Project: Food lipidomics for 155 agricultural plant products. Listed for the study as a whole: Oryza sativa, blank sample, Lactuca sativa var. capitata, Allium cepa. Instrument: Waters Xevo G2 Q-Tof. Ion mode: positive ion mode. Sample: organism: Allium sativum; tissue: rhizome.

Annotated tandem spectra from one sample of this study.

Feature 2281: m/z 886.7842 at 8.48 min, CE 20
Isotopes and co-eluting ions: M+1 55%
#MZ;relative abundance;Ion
246.227;45;
263.238;54;C18H31O+
319.251;79;
327.296;52;
337.275;42;C21H37O3+
338.278;41;
589.518;999;C38H69O4+
590.519;492;
591.533;120;C38H71O4+
599.499;688;
600.480;111;
600.510;190;C39H68O4+•
601.510;82;
611.474;40;
869.758;260;C56H101O6+ loss of NH3
870.763;91;
871.763;45;
886.794;132;precursor
Ion formula C56H104NO6+; adduct and structure open. Class: Glycerolipids.

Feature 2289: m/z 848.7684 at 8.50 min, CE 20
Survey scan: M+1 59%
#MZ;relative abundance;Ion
109.102;30;
123.117;24;
137.132;14;
239.235;47;C16H31O+
245.225;15;
263.238;37;
313.274;26;
551.501;408;C35H67O4+
552.507;172;
553.507;28;
575.502;999;C37H67O4+
576.505;448;
577.507;95;
848.764;106;precursor
triacylglycerol; TG 50:2; C53H98O6; [M+NH4]+. Only the total of carbons and double bonds is known.

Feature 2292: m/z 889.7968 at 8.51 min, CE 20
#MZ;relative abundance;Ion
110.105;97;
141.135;116;
152.151;145;
261.219;111;C13H29N2O3+
301.237;121;C17H33O4+
329.279;121;C18H37N2O3+
527.403;188;C29H55N2O6+
590.485;145;
590.529;999;C38H70O4+•
591.526;97;
592.382;92;
592.508;130;C37H68O5+•
596.505;106;
599.489;121;
600.496;97;
657.042;179;
887.815;193;
889.803;294;precursor
Ion formula C55H105N2O6+; adduct and structure open. This ion alone may not settle the call.

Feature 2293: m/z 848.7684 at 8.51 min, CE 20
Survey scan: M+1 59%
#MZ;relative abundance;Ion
109.101;29;
123.112;12;
123.120;11;
135.120;15;
137.133;16;
239.236;47;C16H31O+
245.221;11;
263.237;57;C18H31O+
313.273;24;
551.503;391;C35H67O4+
552.506;166;
553.514;34;
575.502;999;C37H67O4+
576.505;458;
577.508;92;
578.516;10;
848.769;123;precursor
Level 3: TG 50:2 | C53H98O6 | [M+NH4]+.

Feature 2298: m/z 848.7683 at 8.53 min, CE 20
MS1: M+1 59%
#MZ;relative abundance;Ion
109.103;29;
123.117;21;
137.134;15;
151.148;14;
239.238;43;C16H31O+
245.227;15;
263.236;53;C18H31O+
264.238;11;
313.273;23;
319.261;10;
551.500;397;C35H67O4+
552.506;215;
553.511;28;
575.445;12;
575.503;999;C37H67O4+
576.505;400;
577.509;92;
848.766;123;precursor
Level 3: TG 50:2 | C53H98O6 | [M+NH4]+. Sum composition; the individual chains are not resolved.

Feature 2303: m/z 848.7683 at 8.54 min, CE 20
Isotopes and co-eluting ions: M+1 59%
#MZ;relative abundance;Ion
109.102;27;
123.117;20;
239.225;15;
239.239;55;
245.221;19;
263.238;59;C18H31O+
264.238;11;
313.272;27;
319.266;10;
551.503;404;C35H67O4+
552.506;190;
553.514;34;
575.502;999;C37H67O4+
576.506;412;
577.509;96;
582.689;10;
848.765;133;precursor
Lipid: TG 50:2 (C53H98O6, [M+NH4]+).

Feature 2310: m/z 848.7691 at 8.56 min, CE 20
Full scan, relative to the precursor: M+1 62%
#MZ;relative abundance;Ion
109.099;15;
121.100;14;
179.135;12;
239.237;51;C16H31O+
245.218;13;
263.239;61;
264.240;13;
313.272;25;
467.120;17;
551.504;297;C35H67O4+
551.576;14;
552.507;150;
553.490;11;
553.517;16;
575.503;999;C37H67O4+
576.506;393;
577.505;54;
triacylglycerol; TG 50:2; C53H98O6; [M+NH4]+. Only the total of carbons and double bonds is known.

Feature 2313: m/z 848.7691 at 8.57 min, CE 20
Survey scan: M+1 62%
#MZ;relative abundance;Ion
109.100;29;
121.101;21;
123.118;72;
137.134;20;
151.150;18;
239.235;31;
245.218;19;
263.236;60;C18H31O+
551.503;398;C35H67O4+
552.487;106;
552.509;114;
552.527;61;
553.500;20;
575.503;999;C37H67O4+
576.501;610;C36H66NO4+
577.508;104;C36H67NO4+•
578.523;21;
848.768;131;precursor
Ion formula C53H102NO6+; adduct and structure open. Class: Glycerolipids.

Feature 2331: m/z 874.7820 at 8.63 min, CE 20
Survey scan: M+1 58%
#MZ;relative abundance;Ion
135.117;35;
239.240;46;
245.227;40;C18H29+
261.218;34;
263.238;108;C18H31O+
313.272;45;C19H37O3+
573.461;34;
575.499;728;
576.506;204;
577.517;999;C37H69O4+
578.519;155;
578.548;210;C37H72NO3+
579.533;72;C37H71O4+
601.524;816;C39H69O4+
602.503;179;
602.530;278;
603.531;171;
857.765;39;
Ion formula C55H104NO6+; adduct and structure open. Class: Glycerolipids.

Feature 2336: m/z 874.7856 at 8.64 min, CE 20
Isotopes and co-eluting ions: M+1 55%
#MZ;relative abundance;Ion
337.268;142;
343.784;55;
573.491;189;C37H65O4+
575.474;152;
575.508;728;C37H67O4+
576.514;162;C37H68O4+•
577.503;428;C36H67NO4+•
577.530;488;
578.502;319;
579.546;146;
601.511;999;C38H67NO4+•
601.541;198;C36H73O6+
602.489;122;C38H66O5+•
602.529;380;C39H70O4+•
603.518;111;C38H69NO4+•
857.767;108;
858.684;51;
874.791;559;precursor
Ion formula C55H104NO6+; adduct and structure open. Class: Glycerolipids.

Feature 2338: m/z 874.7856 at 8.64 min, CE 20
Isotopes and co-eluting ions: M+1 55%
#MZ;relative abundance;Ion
137.133;70;C10H17+
177.160;45;
191.186;50;
261.219;48;
573.466;88;
574.494;65;
575.487;617;C36H65NO4+•
575.512;429;
576.500;320;C36H66NO4+
577.199;70;
577.509;797;C36H67NO4+•
578.525;366;
579.551;126;
582.551;107;
601.521;999;C39H69O4+
602.538;546;C35H72NO6+
606.571;65;
874.776;133;precursor
Ion formula C55H104NO6+; adduct and structure open. Class: Glycerolipids.

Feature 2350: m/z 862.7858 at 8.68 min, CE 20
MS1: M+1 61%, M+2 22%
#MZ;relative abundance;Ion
109.092;75;
138.129;51;
263.236;76;C18H31O+
313.270;55;
319.244;117;C24H31+
320.264;83;
557.769;66;
563.502;77;C36H67O4+
565.491;364;
565.523;646;C36H69O4+
566.521;434;
575.505;786;C37H67O4+
576.513;711;C37H68O4+•
576.856;44;
577.541;84;
589.523;999;C38H69O4+
590.526;383;
591.530;338;
Level 3: TG 51:2 | C54H100O6 | [M+NH4]+. Only the total of carbons and double bonds is known.

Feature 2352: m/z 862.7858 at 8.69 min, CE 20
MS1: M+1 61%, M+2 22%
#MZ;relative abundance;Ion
109.103;87;
253.268;47;
263.240;54;
327.294;42;
563.508;44;
565.519;733;C36H69O4+
566.520;403;
566.552;53;C36H72NO3+
567.551;53;
575.501;999;C37H67O4+
575.543;122;C38H71O3+
576.508;361;C37H68O4+•
577.505;49;
589.512;791;
589.537;313;C35H73O6+
590.518;492;C37H68NO4+
591.526;121;C37H69NO4+•
862.777;276;precursor
Ion formula C54H104NO6+; adduct and structure open. Class: Glycerolipids.

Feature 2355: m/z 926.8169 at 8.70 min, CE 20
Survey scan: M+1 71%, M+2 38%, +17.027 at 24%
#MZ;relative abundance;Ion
109.102;69;C8H13+
121.101;43;C9H13+
123.114;43;
147.115;50;
163.140;40;
247.234;58;
599.411;39;
599.503;646;C39H67O4+
600.501;289;C38H66NO4+
601.508;99;
625.527;73;
627.535;99;C41H71O4+
628.516;165;
629.546;999;C41H73O4+
629.569;405;C38H77O6+
630.555;483;C41H74O4+•
909.798;125;C59H105O6+ loss of NH3
926.804;437;
Ion formula C59H108NO6+; adduct and structure open. Class: Glycerolipids.

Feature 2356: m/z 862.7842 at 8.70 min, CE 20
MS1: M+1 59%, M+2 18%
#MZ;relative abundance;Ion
109.090;30;
123.119;44;
239.243;54;
245.220;39;
253.250;30;
263.234;125;
563.525;35;
565.484;184;C35H65O5+
565.521;619;C36H69O4+
566.523;258;
575.504;829;C37H67O4+
576.504;429;
577.504;56;
577.532;26;
589.517;999;C38H69O4+
590.524;402;C38H70O4+•
591.527;42;
862.783;185;precursor
[M+NH4]+ of TG 51:2, C54H100O6 (rule-based lipid annotation).

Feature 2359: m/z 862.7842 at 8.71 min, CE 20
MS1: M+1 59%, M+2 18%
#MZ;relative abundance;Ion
123.119;43;
245.227;28;
256.255;83;
263.239;102;
561.465;44;
565.520;825;C36H69O4+
566.523;173;
566.542;54;
567.518;52;
575.505;999;C37H67O4+
576.507;383;
577.496;77;
577.530;54;
580.668;97;
589.518;942;C38H69O4+
590.459;43;
590.520;438;
591.551;78;
Lipid: TG 51:2 (C54H100O6, [M+NH4]+).

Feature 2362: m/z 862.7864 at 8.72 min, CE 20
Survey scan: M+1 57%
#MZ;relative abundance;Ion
123.117;31;
137.135;33;
239.234;39;
263.239;134;C18H31O+
555.629;29;
562.490;29;
565.520;827;C36H69O4+
566.503;54;
566.532;204;
575.504;867;C37H67O4+
576.510;434;C37H68O4+•
577.727;45;
589.518;999;C38H69O4+
590.511;303;C37H68NO4+
591.521;41;
591.546;69;
602.439;43;
862.790;214;precursor
Ion formula C54H104NO6+; adduct and structure open. Class: Glycerolipids.

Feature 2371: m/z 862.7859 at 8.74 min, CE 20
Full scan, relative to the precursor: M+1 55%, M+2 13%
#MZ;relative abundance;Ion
109.103;47;
137.129;41;
237.976;32;
263.229;104;
313.264;30;
563.517;28;
565.521;605;C36H69O4+
566.525;279;
575.503;999;C37H67O4+
576.503;347;
577.514;58;
589.509;584;C37H67NO4+•
589.534;359;
589.612;38;
590.490;63;
590.527;253;C38H70O4+•
591.026;44;
591.535;86;C38H71O4+
Ion formula C54H104NO6+; adduct and structure open. Class: Glycerolipids.

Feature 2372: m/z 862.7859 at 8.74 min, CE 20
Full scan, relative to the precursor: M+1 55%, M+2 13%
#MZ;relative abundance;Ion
109.101;94;C8H13+
179.111;99;
263.238;163;C18H31O+
565.519;999;C36H69O4+
566.459;156;
566.527;429;
567.541;105;
575.503;946;C37H67O4+
576.493;359;
576.520;175;C33H70NO6+
577.495;100;
578.506;195;
589.516;775;C38H69O4+
589.538;331;C35H73O6+
590.510;122;C37H68NO4+
590.532;407;C34H72NO6+
591.518;100;C37H69NO4+•
862.783;478;precursor
Ion formula C54H104NO6+; adduct and structure open. Class: Glycerolipids.

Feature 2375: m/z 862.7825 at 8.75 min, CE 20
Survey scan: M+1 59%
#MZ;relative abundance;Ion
109.099;70;
123.119;113;
245.237;76;
263.243;131;
515.469;75;C31H63O5+
565.511;949;
566.462;79;
566.509;328;
575.506;999;C37H67O4+
575.546;97;
576.508;447;
577.521;76;C37H69O4+
589.516;934;C38H69O4+
589.546;207;C38H71NO3+•
590.516;461;
590.549;131;C38H72NO3+
591.508;84;
862.782;266;precursor
Ion formula C54H104NO6+; adduct and structure open. Class: Glycerolipids.

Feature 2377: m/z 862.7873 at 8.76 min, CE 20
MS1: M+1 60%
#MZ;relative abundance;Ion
109.098;96;
109.104;96;
121.108;125;
263.222;107;C14H31O4+
271.261;71;C17H35O2+
562.491;126;C36H66O4+•
565.522;829;C36H69O4+
566.489;100;
566.521;304;
566.537;111;
575.488;501;C36H65NO4+•
575.516;840;
576.504;271;
589.429;61;
589.524;999;
590.521;554;
591.526;360;C37H69NO4+•
862.782;245;precursor
Ion formula C54H104NO6+; adduct and structure open. Class: Glycerolipids.

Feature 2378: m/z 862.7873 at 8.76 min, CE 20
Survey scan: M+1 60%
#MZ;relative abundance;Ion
109.103;89;
111.119;53;
165.172;34;
313.272;116;C19H37O3+
565.517;999;C36H69O4+
566.515;408;C35H68NO4+
566.538;112;
567.488;36;
575.505;848;C37H67O4+
576.478;157;C36H64O5+•
576.509;432;C37H68O4+•
576.542;48;
577.514;123;
589.519;807;C38H69O4+
589.705;110;
590.522;273;
591.506;115;
619.841;32;
Ion formula C54H104NO6+; adduct and structure open. Class: Glycerolipids.

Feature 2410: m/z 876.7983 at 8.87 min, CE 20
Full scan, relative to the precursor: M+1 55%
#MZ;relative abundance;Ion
109.100;13;
123.118;22;
165.163;11;
265.247;12;
265.258;41;
565.087;18;
575.498;52;
576.493;21;
577.517;999;C37H69O4+
578.513;333;C36H68NO4+
578.532;130;
579.540;89;
603.534;561;C39H71O4+
604.510;51;
604.538;200;
605.548;64;C39H73O4+
859.783;11;
876.802;161;precursor
Ion formula C55H106NO6+; adduct and structure open. Class: Glycerolipids.

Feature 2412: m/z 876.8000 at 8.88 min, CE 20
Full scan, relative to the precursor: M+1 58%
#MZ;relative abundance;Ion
124.118;64;
265.249;60;
566.511;31;
575.023;86;
575.485;39;
576.504;77;
577.515;999;C37H69O4+
578.506;283;
578.528;306;
579.528;115;
603.529;484;
603.555;344;C36H75O6+
603.806;69;
604.507;131;C38H68O5+•
604.537;170;
604.564;49;C39H74NO3+
850.773;68;
876.802;111;precursor
Level 3: TG 52:2 | C55H102O6 | [M+NH4]+. Only the total of carbons and double bonds is known.

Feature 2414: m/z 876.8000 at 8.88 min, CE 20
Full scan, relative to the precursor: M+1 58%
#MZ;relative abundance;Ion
109.096;29;
151.148;30;
239.228;34;
265.258;73;
313.282;41;
339.282;47;
575.496;307;
576.486;27;
576.507;37;
577.480;79;C36H65O5+
577.517;999;C37H69O4+
578.475;35;
578.522;645;
579.526;188;
603.534;631;C39H71O4+
604.535;278;
605.544;73;
876.804;155;precursor
Level 3: TG 52:2 | C55H102O6 | [M+NH4]+. Sum composition; the individual chains are not resolved.

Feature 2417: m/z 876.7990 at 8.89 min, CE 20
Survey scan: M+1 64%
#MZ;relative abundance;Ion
109.099;60;
123.120;45;
149.124;133;
221.189;82;C15H25O+
239.243;51;
575.487;145;C36H65NO4+•
575.508;224;C37H67O4+
576.518;104;C33H70NO6+
577.517;999;C37H69O4+
578.522;581;
579.529;171;
580.536;167;
581.534;108;
603.532;863;C39H71O4+
604.539;511;C39H72O4+•
605.537;116;
859.799;62;
876.802;266;precursor
Lipid: TG 52:2 (C55H102O6, [M+NH4]+).

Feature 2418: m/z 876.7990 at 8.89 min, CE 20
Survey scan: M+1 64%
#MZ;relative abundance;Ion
189.163;34;
339.290;34;
430.862;32;
575.499;204;C37H67O4+
576.475;40;
576.503;71;
577.519;999;C37H69O4+
578.525;450;
579.524;377;
580.536;115;
582.698;50;
603.522;453;C38H69NO4+•
603.548;551;
604.488;112;
604.528;219;C38H70NO4+
604.556;143;C35H74NO6+
605.554;80;C39H73O4+
876.809;232;precursor
Ion formula C55H106NO6+; adduct and structure open. Class: Glycerolipids.

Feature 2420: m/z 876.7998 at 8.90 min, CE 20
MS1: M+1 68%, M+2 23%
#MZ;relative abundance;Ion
123.121;65;
149.133;121;C11H17+
239.243;63;
575.503;410;C37H67O4+
576.506;162;
577.492;245;
577.522;790;C37H69O4+
578.495;57;
578.522;278;
578.549;65;C37H72NO3+
579.512;121;
579.532;345;C37H71O4+
580.517;360;
586.285;83;
603.535;999;C39H71O4+
604.507;164;C38H68O5+•
604.550;129;C35H74NO6+
605.537;103;C38H71NO4+•
triacylglycerol; TG 52:2; C55H102O6; [M+NH4]+.

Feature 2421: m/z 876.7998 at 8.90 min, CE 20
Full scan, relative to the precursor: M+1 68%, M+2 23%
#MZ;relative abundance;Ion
109.102;78;C8H13+
123.119;93;
239.234;45;
263.238;71;C18H31O+
264.236;74;
575.510;521;
576.510;167;C37H68O4+•
577.499;321;
577.522;946;C37H69O4+
578.508;279;
578.545;122;
579.522;308;
579.547;470;
580.533;192;C36H70NO4+
589.513;100;
603.536;999;C39H71O4+
604.532;351;C38H70NO4+
605.539;146;
Ion formula C55H106NO6+; adduct and structure open. Class: Glycerolipids.
